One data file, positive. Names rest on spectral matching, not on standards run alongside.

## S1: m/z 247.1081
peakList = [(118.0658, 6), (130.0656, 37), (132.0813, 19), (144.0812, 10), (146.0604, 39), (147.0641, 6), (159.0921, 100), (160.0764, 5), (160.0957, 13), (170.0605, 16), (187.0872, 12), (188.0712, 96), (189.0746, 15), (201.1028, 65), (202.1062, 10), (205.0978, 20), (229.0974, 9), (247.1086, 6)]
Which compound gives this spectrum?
Putatively N-Acetyltryptophan (C13H14N2O3, [M+H]+): CC(=O)NC(Cc1c[nH]c2ccccc12)C(=O)O. Belongs to Carboxylic acids and derivatives. Observed at 9.5 min.
Peak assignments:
  118.0658: C8H8N+
  130.0656: C9H8N+ indolylmethyl (quinolinium)
  132.0813: C9H10N+
  144.0812: C10H10N+
  146.0604: C9H8NO+
  159.0921: C10H11N2+ tryptophan immonium
  160.0764: C10H10NO+ loss of C3H5NO2
  170.0605: C11H8NO+ loss of C2H7NO2
  187.0872: C11H11N2O+ loss of C2H4O2
  188.0712: C11H10NO2+ loss of C2H5NO
  201.1028: C12H13N2O+ loss of CH2O2
  205.0978: C11H13N2O2+ loss of C2H2O
  229.0974: C13H13N2O2+ loss of H2O
  247.1086: C13H15N2O3+ precursor

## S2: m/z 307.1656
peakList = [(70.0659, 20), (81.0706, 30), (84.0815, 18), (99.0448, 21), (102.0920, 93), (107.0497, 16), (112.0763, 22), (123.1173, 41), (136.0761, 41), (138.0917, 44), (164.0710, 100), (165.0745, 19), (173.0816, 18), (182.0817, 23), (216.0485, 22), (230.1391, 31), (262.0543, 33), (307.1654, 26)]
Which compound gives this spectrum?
Ion formula probably C16H23N2O4+. Observed at 9.5 min.
Peak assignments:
  70.0659: C4H8N+
  81.0706: C6H9+
  84.0815: C5H10N+
  99.0448: C5H7O2+
  102.0920: C5H12NO+
  107.0497: C7H7O+
  112.0763: C6H10NO+
  123.1173: C9H15+
  136.0761: C8H10NO+
  138.0917: C8H12NO+
  164.0710: C9H10NO2+
  173.0816: C8H13O4+
  182.0817: C9H12NO3+
  230.1391: C11H20NO4+ loss of C5H3N
  307.1654: C16H23N2O4+ precursor

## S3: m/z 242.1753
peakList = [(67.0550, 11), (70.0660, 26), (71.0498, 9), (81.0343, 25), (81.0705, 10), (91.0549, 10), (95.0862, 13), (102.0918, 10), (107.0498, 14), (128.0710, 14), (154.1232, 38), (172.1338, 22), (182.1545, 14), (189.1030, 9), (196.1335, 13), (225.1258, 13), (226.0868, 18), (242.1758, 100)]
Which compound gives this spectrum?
The ion is C13H24NO3+. Observed at 9.6 min.
Peak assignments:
  67.0550: C5H7+
  70.0660: C4H8N+
  71.0498: C4H7O+
  81.0343: C5H5O+
  81.0705: C6H9+
  91.0549: C7H7+
  95.0862: C7H11+
  102.0918: C5H12NO+
  107.0498: C7H7O+
  128.0710: C6H10NO2+
  154.1232: C9H16NO+ loss of C4H8O2
  172.1338: C9H18NO2+ loss of C4H6O
  182.1545: C11H20NO+ loss of C2H4O2
  196.1335: C11H18NO2+ loss of C2H6O
  242.1758: C13H24NO3+ precursor

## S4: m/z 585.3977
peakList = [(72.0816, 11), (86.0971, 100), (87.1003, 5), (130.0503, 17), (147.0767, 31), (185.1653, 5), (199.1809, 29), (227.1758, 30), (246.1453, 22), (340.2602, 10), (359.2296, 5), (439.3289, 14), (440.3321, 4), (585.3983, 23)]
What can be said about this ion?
C28H53N6O7+; most likely C28H52N6O7 as [M+H]+. No structure assigned. Class: Carboxylic acids and derivatives. Observed at 9.6 min.
Peak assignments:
  72.0816: C4H10N+
  86.0971: C5H12N+
  130.0503: C5H8NO3+
  147.0767: C5H11N2O3+
  185.1653: C10H21N2O+
  199.1809: C11H23N2O+
  227.1758: C12H23N2O2+
  246.1453: C10H20N3O4+
  359.2296: C16H31N4O5+
  439.3289: C23H43N4O4+
  585.3983: C28H53N6O7+ precursor

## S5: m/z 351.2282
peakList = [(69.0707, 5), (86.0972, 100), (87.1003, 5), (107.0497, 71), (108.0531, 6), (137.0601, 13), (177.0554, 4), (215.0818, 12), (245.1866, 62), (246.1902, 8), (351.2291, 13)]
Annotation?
C19H31N2O4+; most likely C19H30N2O4 as [M+H]+. No structure assigned. Class: Carboxylic acids and derivatives. Observed at 9.6 min.
Peak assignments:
  69.0707: C5H9+
  86.0972: C5H12N+
  107.0497: C7H7O+
  137.0601: C8H9O2+
  177.0554: C10H9O3+
  245.1866: C12H25N2O3+
  351.2291: C19H31N2O4+ precursor

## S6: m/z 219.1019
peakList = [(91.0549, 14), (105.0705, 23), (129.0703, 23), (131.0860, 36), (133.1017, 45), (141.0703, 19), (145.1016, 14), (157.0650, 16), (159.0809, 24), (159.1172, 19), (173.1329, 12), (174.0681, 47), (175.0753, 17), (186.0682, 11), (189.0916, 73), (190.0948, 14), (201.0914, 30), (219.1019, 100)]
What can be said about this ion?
The ion is C13H15O3+. Observed at 9.6 min.
Peak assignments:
  91.0549: C7H7+
  105.0705: C8H9+
  129.0703: C10H9+ loss of C3H6O3
  131.0860: C10H11+ loss of C3H4O3
  133.1017: C10H13+ loss of C3H2O3
  141.0703: C11H9+ loss of C2H6O3
  145.1016: C11H13+ loss of C2H2O3
  157.0650: C11H9O+ loss of C2H6O2
  159.0809: C11H11O+ loss of C2H4O2
  174.0681: C11H10O2+•
  175.0753: C11H11O2+ loss of C2H4O
  186.0682: C12H10O2+•
  189.0916: C12H13O2+ loss of CH2O
  201.0914: C13H13O2+ loss of H2O
  219.1019: C13H15O3+ precursor

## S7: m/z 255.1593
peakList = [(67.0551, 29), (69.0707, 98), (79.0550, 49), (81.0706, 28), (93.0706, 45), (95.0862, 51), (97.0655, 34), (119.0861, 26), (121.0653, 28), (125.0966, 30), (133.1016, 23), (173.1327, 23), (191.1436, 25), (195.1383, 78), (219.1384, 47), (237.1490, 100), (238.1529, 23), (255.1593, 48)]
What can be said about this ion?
The ion is C14H23O4+. Observed at 9.7 min.
Peak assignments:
  67.0551: C5H7+
  69.0707: C5H9+
  79.0550: C6H7+
  81.0706: C6H9+
  93.0706: C7H9+
  95.0862: C7H11+
  97.0655: C6H9O+
  119.0861: C9H11+
  121.0653: C8H9O+
  125.0966: C8H13O+
  133.1016: C10H13+
  173.1327: C13H17+ loss of CH6O4
  191.1436: C13H19O+ loss of CH2O2 + H2O
  195.1383: C12H19O2+ loss of C2H4O2
  219.1384: C14H19O2+ loss of 2 H2O
  237.1490: C14H21O3+ loss of H2O
  255.1593: C14H23O4+ precursor

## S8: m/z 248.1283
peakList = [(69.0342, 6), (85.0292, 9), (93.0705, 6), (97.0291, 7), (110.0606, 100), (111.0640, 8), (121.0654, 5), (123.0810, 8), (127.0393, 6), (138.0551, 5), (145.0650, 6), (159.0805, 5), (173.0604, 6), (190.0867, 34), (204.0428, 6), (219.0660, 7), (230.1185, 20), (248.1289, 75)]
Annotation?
The ion is C14H18NO3+. Observed at 9.6 min.
Peak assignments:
  69.0342: C4H5O+
  85.0292: C4H5O2+
  93.0705: C7H9+
  97.0291: C5H5O2+
  110.0606: C6H8NO+
  121.0654: C8H9O+
  123.0810: C8H11O+
  127.0393: C6H7O3+
  138.0551: C7H8NO2+
  145.0650: C10H9O+
  159.0805: C11H11O+ loss of C3H7NO2
  173.0604: C11H9O2+ loss of C3H9NO
  190.0867: C11H12NO2+ loss of C3H6O
  230.1185: C14H16NO2+ loss of H2O
  248.1289: C14H18NO3+ precursor

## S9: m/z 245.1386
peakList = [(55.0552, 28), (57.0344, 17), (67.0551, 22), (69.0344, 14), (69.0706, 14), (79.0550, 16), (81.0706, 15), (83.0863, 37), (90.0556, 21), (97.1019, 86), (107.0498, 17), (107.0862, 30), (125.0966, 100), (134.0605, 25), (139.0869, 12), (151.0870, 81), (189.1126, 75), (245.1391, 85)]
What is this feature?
The ion is C12H21O5+. Observed at 9.7 min.
Peak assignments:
  55.0552: C4H7+
  57.0344: C3H5O+
  67.0551: C5H7+
  69.0344: C4H5O+
  69.0706: C5H9+
  79.0550: C6H7+
  81.0706: C6H9+
  83.0863: C6H11+
  97.1019: C7H13+
  107.0498: C7H7O+
  107.0862: C8H11+
  125.0966: C8H13O+
  189.1126: C9H17O4+ loss of C3H4O
  245.1391: C12H21O5+ precursor

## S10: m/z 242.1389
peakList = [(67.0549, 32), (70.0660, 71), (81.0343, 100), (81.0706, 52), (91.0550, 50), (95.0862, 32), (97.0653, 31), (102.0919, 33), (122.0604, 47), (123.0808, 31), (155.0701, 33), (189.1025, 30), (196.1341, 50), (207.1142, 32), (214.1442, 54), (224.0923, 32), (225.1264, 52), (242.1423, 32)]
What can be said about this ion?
The ion is C12H20NO4+. Observed at 9.4 min.
Peak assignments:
  67.0549: C5H7+
  70.0660: C4H8N+
  81.0343: C5H5O+
  81.0706: C6H9+
  91.0550: C7H7+
  95.0862: C7H11+
  97.0653: C6H9O+
  102.0919: C5H12NO+
  122.0604: C7H8NO+
  123.0808: C8H11O+
  155.0701: C8H11O3+ loss of C4H9NO
  196.1341: C11H18NO2+ loss of CH2O2
  214.1442: C11H20NO3+ loss of CO
  242.1423: C12H20NO4+ precursor

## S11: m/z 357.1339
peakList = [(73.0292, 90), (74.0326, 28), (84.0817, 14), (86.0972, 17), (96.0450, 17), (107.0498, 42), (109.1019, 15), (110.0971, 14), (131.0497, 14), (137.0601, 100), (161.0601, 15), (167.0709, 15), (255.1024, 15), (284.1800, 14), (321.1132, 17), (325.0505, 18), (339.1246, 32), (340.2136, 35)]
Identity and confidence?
Ion C20H21O6+; neutral C20H20O6, RDBE 11; structure open. Observed at 9.8 min.
Peak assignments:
  73.0292: C3H5O2+
  107.0498: C7H7O+
  109.1019: C8H13+
  131.0497: C9H7O+
  137.0601: C8H9O2+
  161.0601: C10H9O2+
  167.0709: C9H11O3+
  255.1024: C16H15O3+
  321.1132: C20H17O4+ loss of 2 H2O
  339.1246: C20H19O5+ loss of H2O

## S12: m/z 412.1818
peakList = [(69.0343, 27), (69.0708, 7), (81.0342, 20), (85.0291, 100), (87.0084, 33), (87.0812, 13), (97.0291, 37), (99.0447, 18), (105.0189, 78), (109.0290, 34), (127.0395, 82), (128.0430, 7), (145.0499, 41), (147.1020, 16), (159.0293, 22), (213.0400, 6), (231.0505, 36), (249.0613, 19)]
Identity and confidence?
C16H30NO11+; most likely C16H26O11 as [M+NH4]+. No structure assigned. Observed at 9.7 min.
Peak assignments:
  69.0343: C4H5O+
  69.0708: C5H9+
  81.0342: C5H5O+
  85.0291: C4H5O2+
  87.0084: C3H3O3+
  87.0812: C5H11O+
  97.0291: C5H5O2+
  99.0447: C5H7O2+
  105.0189: C3H5O4+
  109.0290: C6H5O2+
  127.0395: C6H7O3+
  145.0499: C6H9O4+
  147.1020: C7H15O3+
  159.0293: C6H7O5+
  213.0400: C9H9O6+
  249.0613: C9H13O8+

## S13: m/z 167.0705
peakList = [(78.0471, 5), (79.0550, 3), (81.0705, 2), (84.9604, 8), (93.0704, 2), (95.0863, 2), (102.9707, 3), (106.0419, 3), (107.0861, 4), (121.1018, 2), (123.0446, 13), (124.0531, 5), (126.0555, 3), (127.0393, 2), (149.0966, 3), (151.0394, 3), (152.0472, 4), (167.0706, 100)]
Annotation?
The ion is C9H11O3+. Possibly formed in the source. Observed at 9.6 min.
Peak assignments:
  78.0471: C6H6+•
  79.0550: C6H7+ loss of C3H4O3
  81.0705: C6H9+ loss of C3H2O3
  93.0704: C7H9+ loss of C2H2O3
  95.0863: C7H11+ loss of C2O3
  106.0419: C7H6O+•
  123.0446: C7H7O2+ loss of C2H4O
  124.0531: C7H8O2+•
  127.0393: C6H7O3+ loss of C3H4
  151.0394: C8H7O3+ loss of CH4
  152.0472: C8H8O3+•
  167.0706: C9H11O3+ precursor

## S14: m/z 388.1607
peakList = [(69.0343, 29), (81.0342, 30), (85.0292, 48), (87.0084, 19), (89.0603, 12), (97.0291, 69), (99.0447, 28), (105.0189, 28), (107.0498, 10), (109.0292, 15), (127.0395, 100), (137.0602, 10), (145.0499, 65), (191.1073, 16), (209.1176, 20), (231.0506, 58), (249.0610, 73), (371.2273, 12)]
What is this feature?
C17H26NO9+; most likely C17H22O9 as [M+NH4]+. No structure assigned. Class: Organooxygen compounds. Observed at 9.7 min.
Peak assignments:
  69.0343: C4H5O+
  81.0342: C5H5O+
  85.0292: C4H5O2+
  87.0084: C3H3O3+
  89.0603: C4H9O2+
  97.0291: C5H5O2+
  99.0447: C5H7O2+
  105.0189: C3H5O4+
  107.0498: C7H7O+
  109.0292: C6H5O2+
  127.0395: C6H7O3+
  137.0602: C8H9O2+
  145.0499: C6H9O4+
  191.1073: C12H15O2+
  209.1176: C12H17O3+
  231.0506: C9H11O7+
  249.0610: C9H13O8+
Chance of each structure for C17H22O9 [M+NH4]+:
  O=C(O)CC(=O)OCC1OC(OCCc2ccccc2)C(O)C(O)C1O (in silico): 0.19
  not listed: 0.81

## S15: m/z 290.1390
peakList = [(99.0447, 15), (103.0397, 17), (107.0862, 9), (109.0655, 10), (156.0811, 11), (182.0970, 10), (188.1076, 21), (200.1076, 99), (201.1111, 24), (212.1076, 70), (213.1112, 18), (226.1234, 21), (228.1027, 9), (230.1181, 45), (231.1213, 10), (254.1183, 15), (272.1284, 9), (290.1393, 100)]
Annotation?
The ion is C16H20NO4+. Observed at 9.7 min.
Peak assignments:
  99.0447: C5H7O2+
  103.0397: C4H7O3+
  107.0862: C8H11+
  109.0655: C7H9O+
  156.0811: C11H10N+
  182.0970: C13H12N+
  188.1076: C12H14NO+
  200.1076: C13H14NO+ loss of C3H6O3
  212.1076: C14H14NO+ loss of C2H6O3
  226.1234: C15H16NO+ loss of CH2O2 + H2O
  228.1027: C14H14NO2+ loss of C2H6O2
  230.1181: C14H16NO2+ loss of C2H4O2
  254.1183: C16H16NO2+ loss of 2 H2O
  272.1284: C16H18NO3+ loss of H2O
  290.1393: C16H20NO4+ precursor

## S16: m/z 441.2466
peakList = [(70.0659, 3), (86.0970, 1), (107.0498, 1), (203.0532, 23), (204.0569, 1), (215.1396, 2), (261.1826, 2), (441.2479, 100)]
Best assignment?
Unassigned. Observed at 9.5 min.

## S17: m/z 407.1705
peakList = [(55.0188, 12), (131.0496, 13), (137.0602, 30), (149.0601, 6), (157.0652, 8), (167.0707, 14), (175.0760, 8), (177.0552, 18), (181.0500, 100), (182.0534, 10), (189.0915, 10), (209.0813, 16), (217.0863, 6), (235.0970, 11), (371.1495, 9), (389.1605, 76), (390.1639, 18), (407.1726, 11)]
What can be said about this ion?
C21H27O8+; most likely C21H26O8 as [M+H]+. No structure assigned. Class: Dibenzylbutane lignans. Observed at 9.6 min.
Peak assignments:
  55.0188: C3H3O+
  131.0496: C9H7O+
  137.0602: C8H9O2+
  149.0601: C9H9O2+
  157.0652: C11H9O+
  167.0707: C9H11O3+
  175.0760: C11H11O2+
  177.0552: C10H9O3+
  181.0500: C9H9O4+
  189.0915: C12H13O2+
  209.0813: C11H13O4+
  217.0863: C13H13O3+
  235.0970: C13H15O4+
  389.1605: C21H25O7+ loss of H2O
  407.1726: C21H27O8+ precursor
Chance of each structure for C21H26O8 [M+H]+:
  COc1cc(CC(CO)C(CO)C(=O)c2cc(OC)c(O)c(OC)c2)ccc1O (in silico): 0.18
  not listed: 0.82

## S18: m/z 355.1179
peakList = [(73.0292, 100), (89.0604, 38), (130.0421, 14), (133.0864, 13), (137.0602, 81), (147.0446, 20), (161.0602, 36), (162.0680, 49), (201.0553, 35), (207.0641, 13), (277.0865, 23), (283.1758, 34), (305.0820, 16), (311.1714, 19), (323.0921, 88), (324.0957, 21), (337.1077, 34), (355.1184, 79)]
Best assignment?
The ion is C20H19O6+. Observed at 9.6 min.
Peak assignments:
  73.0292: C3H5O2+
  89.0604: C4H9O2+
  130.0421: C9H6O+•
  137.0602: C8H9O2+
  147.0446: C9H7O2+
  161.0602: C10H9O2+
  162.0680: C10H10O2+•
  201.0553: C12H9O3+
  277.0865: C18H13O3+ loss of C2H6O3
  305.0820: C19H13O4+ loss of CH6O2
  323.0921: C19H15O5+ loss of CH4O
  337.1077: C20H17O5+ loss of H2O
  355.1184: C20H19O6+ precursor
Chance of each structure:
  COc1cc(C2Oc3c(OC)cc(C=CC=O)cc3C2C=O)ccc1O as [M+H]+: 0.10
  COC(=O)C=Cc1ccc2c(c1)OC(CO)C(c1ccc(O)c(OC)c1)O2 as [M+H-H2O]+: 0.08
  not listed: 0.82

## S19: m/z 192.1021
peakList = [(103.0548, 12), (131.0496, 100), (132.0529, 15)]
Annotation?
The ion is C11H14NO2+. Observed at 9.5 min.
Peak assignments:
  103.0548: C8H7+ loss of C3H7NO2
  131.0496: C9H7O+ loss of C2H7NO

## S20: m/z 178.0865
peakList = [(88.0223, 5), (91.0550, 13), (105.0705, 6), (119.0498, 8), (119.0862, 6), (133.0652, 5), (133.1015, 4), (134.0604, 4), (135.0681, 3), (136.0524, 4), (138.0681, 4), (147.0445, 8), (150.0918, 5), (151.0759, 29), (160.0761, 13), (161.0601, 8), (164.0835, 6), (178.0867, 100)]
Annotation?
The ion is C10H12NO2+. Observed at 9.5 min.
Peak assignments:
  91.0550: C7H7+ loss of C3H5NO2
  105.0705: C8H9+ loss of C2H3NO2
  119.0498: C8H7O+ loss of C2H5NO
  119.0862: C9H11+ loss of CHNO2
  133.0652: C9H9O+ loss of CH3NO
  134.0604: C8H8NO+ loss of C2H4O
  135.0681: C8H9NO+•
  136.0524: C8H8O2+•
  138.0681: C8H10O2+•
  147.0445: C9H7O2+ loss of CH5N
  150.0918: C9H12NO+ loss of CO
  151.0759: C9H11O2+ loss of HCN
  160.0761: C10H10NO+ loss of H2O
  161.0601: C10H9O2+ loss of NH3
  178.0867: C10H12NO2+ precursor

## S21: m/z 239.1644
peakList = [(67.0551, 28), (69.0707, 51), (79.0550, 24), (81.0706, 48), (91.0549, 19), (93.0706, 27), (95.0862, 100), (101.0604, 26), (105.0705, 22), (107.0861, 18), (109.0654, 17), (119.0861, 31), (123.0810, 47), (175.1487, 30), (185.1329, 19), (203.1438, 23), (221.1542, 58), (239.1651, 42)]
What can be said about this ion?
The ion is C14H23O3+. Observed at 9.6 min.
Peak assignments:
  67.0551: C5H7+
  69.0707: C5H9+
  79.0550: C6H7+
  81.0706: C6H9+
  91.0549: C7H7+
  93.0706: C7H9+
  95.0862: C7H11+
  101.0604: C5H9O2+
  105.0705: C8H9+
  107.0861: C8H11+
  109.0654: C7H9O+
  119.0861: C9H11+
  123.0810: C8H11O+
  175.1487: C13H19+ loss of CH2O2 + H2O
  185.1329: C14H17+ loss of 3 H2O
  203.1438: C14H19O+ loss of 2 H2O
  221.1542: C14H21O2+ loss of H2O
  239.1651: C14H23O3+ precursor

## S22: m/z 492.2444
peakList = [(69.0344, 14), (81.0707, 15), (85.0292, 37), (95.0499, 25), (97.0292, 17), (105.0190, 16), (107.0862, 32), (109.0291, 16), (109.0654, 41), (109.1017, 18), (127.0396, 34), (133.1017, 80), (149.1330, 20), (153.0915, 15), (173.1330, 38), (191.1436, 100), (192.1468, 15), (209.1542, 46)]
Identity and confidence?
C22H38NO11+; most likely C22H34O11 as [M+NH4]+. No structure assigned. Observed at 9.4 min.
Peak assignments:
  69.0344: C4H5O+
  81.0707: C6H9+
  85.0292: C4H5O2+
  95.0499: C6H7O+
  97.0292: C5H5O2+
  105.0190: C3H5O4+
  107.0862: C8H11+
  109.0291: C6H5O2+
  109.0654: C7H9O+
  109.1017: C8H13+
  127.0396: C6H7O3+
  133.1017: C10H13+
  149.1330: C11H17+
  153.0915: C9H13O2+
  173.1330: C13H17+
  191.1436: C13H19O+
  209.1542: C13H21O2+

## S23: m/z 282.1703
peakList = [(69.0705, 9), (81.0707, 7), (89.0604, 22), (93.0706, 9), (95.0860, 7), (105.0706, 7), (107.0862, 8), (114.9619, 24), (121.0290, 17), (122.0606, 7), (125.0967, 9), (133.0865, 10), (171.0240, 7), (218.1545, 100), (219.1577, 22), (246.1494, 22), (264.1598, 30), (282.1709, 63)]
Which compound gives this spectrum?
C15H24NO4+; most likely C15H23NO4 as [M+H]+. No structure assigned. Observed at 9.7 min.
Peak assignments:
  69.0705: C5H9+
  81.0707: C6H9+
  93.0706: C7H9+
  95.0860: C7H11+
  105.0706: C8H9+
  107.0862: C8H11+
  121.0290: C7H5O2+
  122.0606: C7H8NO+
  125.0967: C8H13O+
  218.1545: C14H20NO+ loss of CH2O2 + H2O
  246.1494: C15H20NO2+ loss of 2 H2O
  264.1598: C15H22NO3+ loss of H2O
  282.1709: C15H24NO4+ precursor

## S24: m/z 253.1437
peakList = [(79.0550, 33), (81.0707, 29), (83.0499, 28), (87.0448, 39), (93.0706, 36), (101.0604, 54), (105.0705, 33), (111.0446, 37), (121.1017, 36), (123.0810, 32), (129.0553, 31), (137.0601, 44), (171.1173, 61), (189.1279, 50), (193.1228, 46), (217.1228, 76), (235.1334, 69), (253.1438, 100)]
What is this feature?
The ion is C14H21O4+. Observed at 9.8 min.
Peak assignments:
  79.0550: C6H7+
  81.0707: C6H9+
  83.0499: C5H7O+
  87.0448: C4H7O2+
  93.0706: C7H9+
  101.0604: C5H9O2+
  105.0705: C8H9+
  111.0446: C6H7O2+
  121.1017: C9H13+
  123.0810: C8H11O+
  129.0553: C6H9O3+
  137.0601: C8H9O2+
  171.1173: C13H15+ loss of CH6O4
  189.1279: C13H17O+ loss of CH2O2 + H2O
  193.1228: C12H17O2+ loss of C2H4O2
  217.1228: C14H17O2+ loss of 2 H2O
  235.1334: C14H19O3+ loss of H2O
  253.1438: C14H21O4+ precursor

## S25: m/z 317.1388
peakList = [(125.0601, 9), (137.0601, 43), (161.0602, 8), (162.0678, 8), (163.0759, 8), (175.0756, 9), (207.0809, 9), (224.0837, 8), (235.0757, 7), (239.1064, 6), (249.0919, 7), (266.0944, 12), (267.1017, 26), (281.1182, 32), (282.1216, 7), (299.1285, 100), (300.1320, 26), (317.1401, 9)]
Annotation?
C18H21O5+; most likely C18H20O5 as [M+H]+. No structure assigned. Observed at 9.7 min.
Peak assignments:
  125.0601: C7H9O2+
  137.0601: C8H9O2+
  161.0602: C10H9O2+
  163.0759: C10H11O2+
  175.0756: C11H11O2+
  207.0809: C15H11O+
  235.0757: C16H11O2+ loss of C2H10O3
  249.0919: C17H13O2+ loss of CH8O3
  266.0944: C17H14O3+•
  281.1182: C18H17O3+ loss of 2 H2O
  299.1285: C18H19O4+ loss of H2O
  317.1401: C18H21O5+ precursor

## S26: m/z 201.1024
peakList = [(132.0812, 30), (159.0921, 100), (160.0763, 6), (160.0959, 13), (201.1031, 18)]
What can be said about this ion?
The ion is C12H13N2O+. Observed at 9.5 min.
Peak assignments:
  132.0812: C9H10N+ loss of C3H3NO
  159.0921: C10H11N2+ loss of C2H2O
  160.0763: C10H10NO+ loss of C2H3N
  201.1031: C12H13N2O+ precursor

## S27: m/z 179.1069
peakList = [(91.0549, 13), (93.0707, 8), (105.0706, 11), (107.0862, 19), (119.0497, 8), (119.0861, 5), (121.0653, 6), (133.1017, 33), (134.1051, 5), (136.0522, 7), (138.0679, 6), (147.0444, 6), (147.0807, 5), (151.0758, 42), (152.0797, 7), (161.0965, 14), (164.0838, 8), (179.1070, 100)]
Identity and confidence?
The ion is C11H15O2+. Observed at 9.6 min.
Peak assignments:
  91.0549: C7H7+ loss of C4H8O2
  93.0707: C7H9+ loss of C4H6O2
  105.0706: C8H9+ loss of C3H6O2
  107.0862: C8H11+ loss of C3H4O2
  119.0497: C8H7O+ loss of C3H8O
  119.0861: C9H11+ loss of C2H4O2
  121.0653: C8H9O+ loss of C3H6O
  133.1017: C10H13+ loss of CH2O2
  136.0522: C8H8O2+•
  138.0679: C8H10O2+•
  147.0807: C10H11O+ loss of CH4O
  151.0758: C9H11O2+ loss of C2H4
  161.0965: C11H13O+ loss of H2O
  164.0838: C10H12O2+•
  179.1070: C11H15O2+ precursor

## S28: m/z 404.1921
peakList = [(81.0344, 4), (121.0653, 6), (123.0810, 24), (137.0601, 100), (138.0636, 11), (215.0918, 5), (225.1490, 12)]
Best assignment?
C18H30NO9+; most likely C18H26O9 as [M+NH4]+. No structure assigned. Observed at 9.8 min.
Peak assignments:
  81.0344: C5H5O+
  121.0653: C8H9O+
  123.0810: C8H11O+
  137.0601: C8H9O2+
  215.0918: C10H15O5+
  225.1490: C13H21O3+

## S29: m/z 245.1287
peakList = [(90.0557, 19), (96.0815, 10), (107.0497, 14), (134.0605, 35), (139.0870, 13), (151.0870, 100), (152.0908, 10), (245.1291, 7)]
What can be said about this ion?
The ion is C14H17N2O2+. Class: Benzene and substituted derivatives. Observed at 9.6 min.
Peak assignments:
  90.0557: C3H8NO2+
  96.0815: C6H10N+
  107.0497: C7H7O+
  134.0605: C8H8NO+
  139.0870: C7H11N2O+
  151.0870: C8H11N2O+ loss of C6H6O
  245.1291: C14H17N2O2+ precursor

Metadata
Organism: Cyrtopodium glutiniferum
MS platform: Q Exactive Plus
Preparation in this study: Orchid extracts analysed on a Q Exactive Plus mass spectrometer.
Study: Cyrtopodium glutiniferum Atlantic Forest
